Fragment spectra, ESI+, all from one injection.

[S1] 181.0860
93.0700 / 0.59 <C7H9+>
95.0492 / 0.44 <C6H7O+>
99.0441 / 0.32 <C5H7O2+>
107.0856 / 0.33 <C8H11+>
111.0805 / 0.40 <C7H11O+>
121.0649 / 0.41 <C8H9O+>
123.0441 / 0.41 <C7H7O2+>
124.0507 / 0.83
135.0805 / 1.00
139.0755 / 0.35 <C8H11O2+>
142.0612 / 0.38
153.0912 / 0.32 <C9H13O2+>
163.0754 / 0.56 <C10H11O2+>
181.0863 / 0.78 <C10H13O3+ (precursor)>
Ion formula C10H13O3+; adduct and structure open. Confidence 1.00. tR 2.6 min.

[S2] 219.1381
93.0699 / 0.03 <C7H9+>
97.0648 / 0.11 <C6H9O+>
107.0854 / 0.03 <C8H11+>
119.0856 / 0.08 <C9H11+>
123.0805 / 0.02
131.0856 / 0.03 <C10H11+>
141.0732 / 0.03
147.0805 / 0.10 <C10H11O+>
163.1524 / 0.04
173.1325 / 0.02 <C13H17+>
186.1040 / 0.09 <C13H14O+•>
201.0947 / 0.07
201.1272 / 0.14 <C14H17O+>
219.1381 / 1.00 <C14H19O2+ (precursor)>
Ion formula C14H19O2+; adduct and structure open. Confidence 1.00. tR 2.6 min.

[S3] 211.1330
95.0855 / 0.11 <C7H11+>
105.0699 / 0.13 <C8H9+>
109.0648 / 0.12 <C7H9O+>
121.0648 / 0.13 <C8H9O+>
123.0804 / 0.11
133.1012 / 0.25
135.0804 / 0.33
147.0805 / 0.18 <C10H11O+>
147.1168 / 0.12 <C11H15+>
151.0754 / 0.12 <C9H11O2+>
165.0910 / 0.16 <C10H13O2+>
175.1118 / 1.00 <C12H15O+>
193.1223 / 0.27 <C12H17O2+>
211.1327 / 0.50 <C12H19O3+ (precursor)>
Ion formula C12H19O3+; adduct and structure open. Confidence 1.00. tR 2.7 min.

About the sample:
Source given for the study: environmental samples
MS platform: Q Exactive
Study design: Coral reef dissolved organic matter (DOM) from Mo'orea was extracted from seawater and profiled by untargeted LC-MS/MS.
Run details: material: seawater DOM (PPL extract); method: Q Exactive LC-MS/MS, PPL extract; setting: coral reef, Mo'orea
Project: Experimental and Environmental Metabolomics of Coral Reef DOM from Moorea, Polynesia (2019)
